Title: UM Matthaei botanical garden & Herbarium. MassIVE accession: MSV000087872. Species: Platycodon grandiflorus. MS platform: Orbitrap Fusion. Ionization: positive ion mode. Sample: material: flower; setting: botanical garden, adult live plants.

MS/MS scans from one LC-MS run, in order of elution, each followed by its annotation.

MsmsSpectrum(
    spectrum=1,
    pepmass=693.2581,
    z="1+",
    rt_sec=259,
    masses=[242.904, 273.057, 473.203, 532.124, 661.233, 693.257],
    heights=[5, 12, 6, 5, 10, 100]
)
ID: No annotation.

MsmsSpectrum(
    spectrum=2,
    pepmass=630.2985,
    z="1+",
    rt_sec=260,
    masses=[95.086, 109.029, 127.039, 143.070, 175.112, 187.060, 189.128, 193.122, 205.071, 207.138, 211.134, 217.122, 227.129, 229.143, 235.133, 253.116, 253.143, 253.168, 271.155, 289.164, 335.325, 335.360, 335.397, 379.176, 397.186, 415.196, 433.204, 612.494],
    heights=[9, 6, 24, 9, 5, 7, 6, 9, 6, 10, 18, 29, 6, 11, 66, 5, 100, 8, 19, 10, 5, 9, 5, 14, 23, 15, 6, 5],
    ann=["C7H11+", "C6H5O2+", "C6H7O3+", "C7H11O3+", "C12H15O+", "C8H11O5+", "C13H17O+", "C12H17O2+", "C8H13O6+", "C13H19O2+", "C12H19O3+", "C14H17O2+", "", "C12H21O4+", "C14H19O3+", "", "C14H21O4+", "", "C14H23O5+", "C14H25O6+", "", "", "", "", "", "", "", ""]
)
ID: C26H48NO16+; most likely C26H44O16 as [M+NH4]+. No structure assigned. (p = 0.96)

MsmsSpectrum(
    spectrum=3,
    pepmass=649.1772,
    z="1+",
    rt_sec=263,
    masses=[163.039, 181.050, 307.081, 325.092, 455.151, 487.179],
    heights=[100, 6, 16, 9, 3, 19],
    ann=["C9H7O3+", "C9H9O4+", "C15H15O7+", "C15H17O8+", "", ""]
)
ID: Ion formula C30H33O16+; adduct and structure open. (p = 0.90)

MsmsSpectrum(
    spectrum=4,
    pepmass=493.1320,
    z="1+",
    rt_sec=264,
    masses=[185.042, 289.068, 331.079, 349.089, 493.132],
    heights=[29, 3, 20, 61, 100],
    ann=["C6H10NaO5+", "C13H14NaO6+", "C15H16NaO7+", "C15H18NaO8+", "C21H26NaO12+ (precursor)"]
)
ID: C21H26NaO12+; most likely C21H26O12 as [M+Na]+. No structure assigned. (p = 0.99).
Possible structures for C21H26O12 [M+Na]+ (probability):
- CC(CC(=O)O)(CC(=O)O)OC1OC(COC(=O)C=Cc2ccc(O)cc2)C(O)C(O)C1O: 13%
- none of these: 87%

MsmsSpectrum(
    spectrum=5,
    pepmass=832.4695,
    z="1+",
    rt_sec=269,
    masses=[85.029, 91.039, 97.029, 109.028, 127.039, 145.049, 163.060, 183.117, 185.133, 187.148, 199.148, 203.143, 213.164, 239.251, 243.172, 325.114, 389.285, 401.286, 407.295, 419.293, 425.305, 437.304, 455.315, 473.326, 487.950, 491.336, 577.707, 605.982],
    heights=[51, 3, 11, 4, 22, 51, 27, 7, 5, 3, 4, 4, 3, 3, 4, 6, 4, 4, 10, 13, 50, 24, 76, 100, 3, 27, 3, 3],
    ann=["C4H5O2+", "", "C5H5O2+", "C6H5O2+", "C6H7O3+", "C6H9O4+", "C6H11O5+", "C14H15+", "C14H17+", "", "", "C14H19O+", "", "", "", "C12H21O10+", "", "", "C28H39O2+", "C29H39O2+", "C28H41O3+", "C29H41O3+", "C29H43O4+", "C29H45O5+", "", "C29H47O6+", "", ""]
)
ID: C41H70NO16+; most likely C41H66O16 as [M+NH4]+. No structure assigned. Likely class: Steroids and steroid derivatives. (p = 0.96)

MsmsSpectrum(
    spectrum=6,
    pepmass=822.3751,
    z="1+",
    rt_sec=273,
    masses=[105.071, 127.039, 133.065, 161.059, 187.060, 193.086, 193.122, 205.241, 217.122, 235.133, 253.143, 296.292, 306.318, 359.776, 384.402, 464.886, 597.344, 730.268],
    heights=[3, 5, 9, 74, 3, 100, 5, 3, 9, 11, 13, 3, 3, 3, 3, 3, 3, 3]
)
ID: No annotation.

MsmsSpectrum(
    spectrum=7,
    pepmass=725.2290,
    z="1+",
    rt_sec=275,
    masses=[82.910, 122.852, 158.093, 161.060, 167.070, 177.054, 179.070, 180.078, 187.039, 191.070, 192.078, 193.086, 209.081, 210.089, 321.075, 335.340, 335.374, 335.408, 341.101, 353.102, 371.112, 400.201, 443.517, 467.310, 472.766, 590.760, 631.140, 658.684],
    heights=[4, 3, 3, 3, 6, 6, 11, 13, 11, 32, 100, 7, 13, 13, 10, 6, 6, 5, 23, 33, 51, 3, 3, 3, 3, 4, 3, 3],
    ann=["", "", "", "", "C9H11O3+", "C10H9O3+", "C10H11O3+", "C10H12O3+•", "C11H7O3+", "C11H11O3+", "C11H12O3+•", "C11H13O3+", "C11H13O4+", "C11H14O4+•", "C19H13O5+", "", "", "", "C19H17O6+", "C20H17O6+", "C20H19O7+", "", "", "", "", "", "", ""]
)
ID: Best ion formula, uncertain: C33H41O18+. (p = 0.81)

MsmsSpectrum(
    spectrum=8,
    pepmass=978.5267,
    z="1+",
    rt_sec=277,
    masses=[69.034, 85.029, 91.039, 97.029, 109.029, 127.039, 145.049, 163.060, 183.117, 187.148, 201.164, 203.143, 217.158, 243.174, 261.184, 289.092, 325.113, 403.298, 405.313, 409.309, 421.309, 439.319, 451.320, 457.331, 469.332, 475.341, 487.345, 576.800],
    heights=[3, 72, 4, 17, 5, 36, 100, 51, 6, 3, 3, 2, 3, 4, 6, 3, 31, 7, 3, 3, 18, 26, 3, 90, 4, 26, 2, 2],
    ann=["", "C4H5O2+", "C3H7O3+", "C5H5O2+", "C6H5O2+", "C6H7O3+", "C6H9O4+", "C6H11O5+", "C14H15+", "", "", "", "", "C17H23O+", "C17H25O2+", "", "C12H21O10+", "C29H39O+", "", "", "C29H41O2+", "C29H43O3+", "", "C29H45O4+", "", "C29H47O5+", "", ""]
)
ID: C47H80NO20+; most likely C47H76O20 as [M+NH4]+. No structure assigned. (p = 0.98)

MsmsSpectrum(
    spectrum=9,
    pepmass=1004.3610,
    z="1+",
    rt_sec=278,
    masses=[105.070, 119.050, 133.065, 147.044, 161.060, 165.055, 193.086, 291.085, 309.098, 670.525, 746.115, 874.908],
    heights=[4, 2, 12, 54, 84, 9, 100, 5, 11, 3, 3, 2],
    ann=["", "", "C9H9O+", "C9H7O2+", "C10H9O2+", "C9H9O3+", "C11H13O3+", "C15H15O6+", "C15H17O7+", "", "", ""]
)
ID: C44H62NO25+; most likely C44H58O25 as [M+NH4]+. No structure assigned. (p = 0.92)

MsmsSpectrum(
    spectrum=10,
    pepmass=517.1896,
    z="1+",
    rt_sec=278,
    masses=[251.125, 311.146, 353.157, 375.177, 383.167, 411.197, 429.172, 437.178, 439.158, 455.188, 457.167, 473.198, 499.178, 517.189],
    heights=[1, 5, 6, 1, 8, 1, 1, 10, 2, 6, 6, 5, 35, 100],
    ann=["", "C14H24NaO6+", "C16H26NaO7+", "", "C17H28NaO8+", "", "", "C20H30NaO9+ (loss of CH4O4)", "", "C20H32NaO10+ (loss of CH2O3)", "C19H30NaO11+ (loss of C2H4O2)", "C20H34NaO11+ (loss of CO2)", "C21H32NaO12+ (loss of H2O)", "C21H34NaO13+ (precursor)"]
)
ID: C21H34NaO13+; most likely C21H34O13 as [M+Na]+. No structure assigned. (p = 0.95)

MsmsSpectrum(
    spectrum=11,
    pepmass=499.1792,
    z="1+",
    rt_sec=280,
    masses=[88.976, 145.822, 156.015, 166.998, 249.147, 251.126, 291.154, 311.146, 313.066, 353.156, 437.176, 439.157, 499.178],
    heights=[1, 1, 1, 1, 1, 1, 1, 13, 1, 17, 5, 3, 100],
    ann=["", "", "", "", "C13H22NaO3+", "C12H20NaO4+", "", "C14H24NaO6+", "", "C16H26NaO7+", "C20H30NaO9+ (loss of CH2O3)", "C19H28NaO10+ (loss of C2H4O2)", "C21H32NaO12+ (precursor)"]
)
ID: C21H32NaO12+; most likely C21H32O12 as [M+Na]+. No structure assigned. (p = 0.92)

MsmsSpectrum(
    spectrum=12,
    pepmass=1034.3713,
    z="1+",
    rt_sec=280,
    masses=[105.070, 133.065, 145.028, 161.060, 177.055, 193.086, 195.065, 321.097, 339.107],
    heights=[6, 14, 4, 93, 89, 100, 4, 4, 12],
    ann=["C8H9+", "C9H9O+", "", "C10H9O2+", "C10H9O3+", "C11H13O3+", "C10H11O4+", "C16H17O7+", "C16H19O8+"]
)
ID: C45H64NO26+; most likely C45H60O26 as [M+NH4]+. No structure assigned. (p = 0.90)

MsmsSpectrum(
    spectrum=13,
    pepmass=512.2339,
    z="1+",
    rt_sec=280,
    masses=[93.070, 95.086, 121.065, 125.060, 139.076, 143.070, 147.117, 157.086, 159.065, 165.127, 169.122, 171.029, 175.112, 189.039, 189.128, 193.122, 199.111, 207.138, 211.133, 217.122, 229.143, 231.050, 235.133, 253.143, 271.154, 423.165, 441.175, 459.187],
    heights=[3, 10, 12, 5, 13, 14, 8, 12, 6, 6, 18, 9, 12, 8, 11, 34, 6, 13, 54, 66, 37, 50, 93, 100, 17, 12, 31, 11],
    ann=["", "C7H11+", "C8H9O+", "C7H9O2+", "C8H11O2+", "C7H11O3+", "C11H15+", "C8H13O3+", "C7H11O4+", "C11H17O+", "C10H17O2+", "C7H7O5+", "C12H15O+", "C7H9O6+", "C13H17O+", "C12H17O2+", "C14H15O+", "C13H19O2+", "C12H19O3+", "C14H17O2+", "C12H21O4+", "C9H11O7+", "C14H19O3+", "C14H21O4+", "C14H23O5+", "C21H27O9+ (loss of H11NO4)", "C21H29O10+ (loss of H9NO3)", "C21H31O11+ (loss of 2 H2O + NH3)"]
)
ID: C21H38NO13+; most likely C21H34O13 as [M+NH4]+. No structure assigned. (p = 0.97)

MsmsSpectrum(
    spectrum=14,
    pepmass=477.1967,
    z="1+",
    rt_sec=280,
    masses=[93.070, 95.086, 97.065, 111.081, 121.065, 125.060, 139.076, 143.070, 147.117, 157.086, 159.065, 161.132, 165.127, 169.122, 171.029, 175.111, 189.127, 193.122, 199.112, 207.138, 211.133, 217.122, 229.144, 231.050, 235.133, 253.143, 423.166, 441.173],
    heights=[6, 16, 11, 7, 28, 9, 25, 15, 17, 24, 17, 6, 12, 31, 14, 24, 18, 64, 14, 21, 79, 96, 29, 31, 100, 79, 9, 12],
    ann=["C7H9+", "C7H11+", "C6H9O+", "C7H11O+", "C8H9O+", "C7H9O2+", "C8H11O2+", "C7H11O3+", "C11H15+", "C8H13O3+", "C7H11O4+", "C12H17+", "C11H17O+", "C10H17O2+", "C7H7O5+", "C12H15O+", "C13H17O+", "C12H17O2+", "C14H15O+", "C13H19O2+", "C12H19O3+", "C14H17O2+", "C12H21O4+", "C9H11O7+", "C14H19O3+", "C14H21O4+", "C21H27O9+ (loss of 3 H2O)", "C21H29O10+ (loss of 2 H2O)"]
)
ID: C21H33O12+; most likely C21H32O12 as [M+H]+. No structure assigned. Likely class: Carboxylic acids and derivatives. (p = 0.70)

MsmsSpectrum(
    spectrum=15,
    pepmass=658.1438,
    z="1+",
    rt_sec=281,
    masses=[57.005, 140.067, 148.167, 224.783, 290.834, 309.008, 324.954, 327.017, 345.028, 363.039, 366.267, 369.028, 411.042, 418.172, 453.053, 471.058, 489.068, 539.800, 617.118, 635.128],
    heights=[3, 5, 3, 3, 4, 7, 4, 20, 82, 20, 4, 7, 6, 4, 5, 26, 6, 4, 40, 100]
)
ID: Not annotated.

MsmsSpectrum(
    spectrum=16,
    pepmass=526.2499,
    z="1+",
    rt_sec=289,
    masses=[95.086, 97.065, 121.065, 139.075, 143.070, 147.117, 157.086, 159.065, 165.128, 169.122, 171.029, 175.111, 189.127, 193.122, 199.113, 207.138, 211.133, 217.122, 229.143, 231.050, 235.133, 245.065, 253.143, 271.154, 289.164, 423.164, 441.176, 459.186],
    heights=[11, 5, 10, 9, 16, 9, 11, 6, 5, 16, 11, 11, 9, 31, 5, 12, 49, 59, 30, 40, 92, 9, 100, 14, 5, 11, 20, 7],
    ann=["C7H11+", "C6H9O+", "C8H9O+", "C8H11O2+", "C7H11O3+", "C11H15+", "C8H13O3+", "C7H11O4+", "C11H17O+", "C10H17O2+", "C7H7O5+", "C12H15O+", "C13H17O+", "C12H17O2+", "C14H15O+", "C13H19O2+", "C12H19O3+", "C14H17O2+", "C12H21O4+", "C9H11O7+", "C14H19O3+", "C10H13O7+", "C14H21O4+", "C14H23O5+", "C14H25O6+", "C21H27O9+", "C21H29O10+ (loss of CH11NO3)", "C21H31O11+ (loss of CH9NO2)"]
)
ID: C22H40NO13+; most likely C22H36O13 as [M+NH4]+. No structure assigned. (p = 0.99)

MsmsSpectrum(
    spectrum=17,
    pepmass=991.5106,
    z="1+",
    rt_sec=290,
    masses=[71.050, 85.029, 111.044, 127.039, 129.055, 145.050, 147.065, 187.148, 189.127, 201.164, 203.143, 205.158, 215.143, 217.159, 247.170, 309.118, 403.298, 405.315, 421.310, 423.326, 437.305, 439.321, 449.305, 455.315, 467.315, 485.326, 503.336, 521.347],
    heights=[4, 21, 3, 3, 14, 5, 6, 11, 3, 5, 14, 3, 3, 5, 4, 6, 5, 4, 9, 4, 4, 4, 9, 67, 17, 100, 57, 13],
    ann=["C4H7O+", "C4H5O2+", "", "", "C6H9O3+", "C6H9O4+", "C6H11O4+", "C14H19+", "", "C15H21+", "C14H19O+", "", "", "C15H21O+", "", "C12H21O9+", "C29H39O+", "", "C29H41O2+", "C29H43O2+", "", "C29H43O3+", "C30H41O3+", "C29H43O4+", "C30H43O4+", "C30H45O5+", "C30H47O6+", ""]
)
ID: C48H79O21+; most likely C48H78O21 as [M+H]+. No structure assigned. Likely class: Prenol lipids. (p = 0.99)

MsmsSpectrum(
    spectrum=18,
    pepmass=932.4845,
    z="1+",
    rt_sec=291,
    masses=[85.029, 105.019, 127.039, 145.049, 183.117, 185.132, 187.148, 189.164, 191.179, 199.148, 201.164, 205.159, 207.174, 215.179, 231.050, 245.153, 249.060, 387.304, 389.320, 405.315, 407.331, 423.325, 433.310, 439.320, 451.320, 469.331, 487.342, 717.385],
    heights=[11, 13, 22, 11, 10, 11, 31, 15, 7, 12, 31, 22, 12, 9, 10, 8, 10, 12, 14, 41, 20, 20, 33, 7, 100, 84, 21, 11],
    ann=["C4H5O2+", "C3H5O4+", "C6H7O3+", "C6H9O4+", "C14H15+", "C14H17+", "C14H19+", "C14H21+", "C14H23+", "C15H19+", "C15H21+", "C14H21O+", "C14H23O+", "C16H23+", "C9H11O7+", "C16H21O2+", "C9H13O8+", "C29H39+", "C29H41+", "C29H41O+", "C29H43O+", "C29H43O2+", "C30H41O2+", "C29H43O3+", "C30H43O3+", "C30H45O4+", "C30H47O5+", ""]
)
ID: C45H74NO19+; most likely C45H70O19 as [M+NH4]+. No structure assigned. (p = 0.97)

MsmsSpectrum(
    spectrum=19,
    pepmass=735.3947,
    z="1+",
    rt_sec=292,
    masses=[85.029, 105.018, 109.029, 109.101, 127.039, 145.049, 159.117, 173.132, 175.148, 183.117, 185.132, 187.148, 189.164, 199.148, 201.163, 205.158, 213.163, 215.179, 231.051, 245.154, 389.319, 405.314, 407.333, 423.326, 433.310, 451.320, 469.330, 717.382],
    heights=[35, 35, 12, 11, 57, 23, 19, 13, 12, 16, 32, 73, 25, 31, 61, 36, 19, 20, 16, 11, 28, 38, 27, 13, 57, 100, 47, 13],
    ann=["C4H5O2+", "C3H5O4+", "C6H5O2+", "C8H13+", "C6H7O3+", "C6H9O4+", "C12H15+", "C13H17+", "C13H19+", "C14H15+", "C14H17+", "C14H19+", "C14H21+", "C15H19+", "C15H21+", "C14H21O+", "C16H21+", "C16H23+", "C9H11O7+", "C16H21O2+", "C29H41+", "C29H41O+", "C29H43O+", "C29H43O2+", "C30H41O2+", "C30H43O3+", "C30H45O4+", "C39H57O12+ (loss of H2O)"]
)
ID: Ion formula C39H59O13+; adduct and structure open. (p = 0.93)

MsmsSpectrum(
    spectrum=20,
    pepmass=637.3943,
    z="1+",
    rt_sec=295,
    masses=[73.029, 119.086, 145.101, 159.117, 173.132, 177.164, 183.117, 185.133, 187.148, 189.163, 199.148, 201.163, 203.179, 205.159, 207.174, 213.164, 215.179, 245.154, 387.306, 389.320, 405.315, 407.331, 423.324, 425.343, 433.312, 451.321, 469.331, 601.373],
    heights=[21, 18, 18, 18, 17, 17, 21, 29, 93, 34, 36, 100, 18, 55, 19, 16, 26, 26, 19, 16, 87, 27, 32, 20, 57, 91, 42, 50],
    ann=["C3H5O2+", "C9H11+", "C11H13+", "C12H15+", "C13H17+", "C13H21+", "C14H15+", "C14H17+", "C14H19+", "C14H21+", "C15H19+", "C15H21+", "C15H23+", "C14H21O+", "C14H23O+", "C16H21+", "C16H23+", "C16H21O2+", "", "", "", "C29H43O+", "C29H43O2+", "C29H45O2+", "", "", "C30H45O4+", "C35H53O8+ (loss of 2 H2O)"]
)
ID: C35H57O10+; most likely C35H56O10 as [M+H]+. No structure assigned. (p = 0.91)

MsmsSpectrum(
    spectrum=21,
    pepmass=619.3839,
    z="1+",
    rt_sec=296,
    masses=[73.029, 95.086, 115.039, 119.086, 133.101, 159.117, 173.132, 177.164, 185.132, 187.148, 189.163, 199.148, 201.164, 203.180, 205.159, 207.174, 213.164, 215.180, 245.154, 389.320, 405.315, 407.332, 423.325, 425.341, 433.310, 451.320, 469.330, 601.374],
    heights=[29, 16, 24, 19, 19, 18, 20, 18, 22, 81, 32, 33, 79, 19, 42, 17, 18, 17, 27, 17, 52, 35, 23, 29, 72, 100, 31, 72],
    ann=["C3H5O2+", "C7H11+", "C5H7O3+", "C9H11+", "C10H13+", "C12H15+", "C13H17+", "C13H21+", "C14H17+", "C14H19+", "C14H21+", "C15H19+", "C15H21+", "C15H23+", "C14H21O+", "C14H23O+", "C16H21+", "C16H23+", "C16H21O2+", "C29H41+", "C29H41O+", "C29H43O+", "C29H43O2+", "C29H45O2+", "", "C30H43O3+", "C30H45O4+", "C35H53O8+ (loss of H2O)"]
)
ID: Ion formula C35H55O9+; adduct and structure open. (p = 1.00)

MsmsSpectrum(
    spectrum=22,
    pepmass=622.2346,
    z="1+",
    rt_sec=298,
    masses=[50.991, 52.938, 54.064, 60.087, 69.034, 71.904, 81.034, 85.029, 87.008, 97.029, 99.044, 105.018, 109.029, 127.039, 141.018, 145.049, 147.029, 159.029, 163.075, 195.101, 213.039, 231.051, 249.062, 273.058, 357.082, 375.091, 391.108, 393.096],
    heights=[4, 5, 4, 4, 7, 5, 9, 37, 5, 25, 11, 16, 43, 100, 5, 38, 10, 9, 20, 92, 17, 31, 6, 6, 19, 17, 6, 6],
    ann=["", "", "", "", "C4H5O+", "", "C5H5O+", "C4H5O2+", "C3H3O3+", "C5H5O2+", "C5H7O2+", "C3H5O4+", "C6H5O2+", "C6H7O3+", "C6H5O4+", "C6H9O4+", "C5H7O5+", "C6H7O5+", "C10H11O2+", "C11H15O3+", "C9H9O6+", "C9H11O7+", "", "", "C15H17O10+", "C15H19O11+", "C12H23O14+", ""]
)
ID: C26H40NO16+; most likely C26H36O16 as [M+NH4]+. No structure assigned. Likely class: Organooxygen compounds. (p = 0.99)
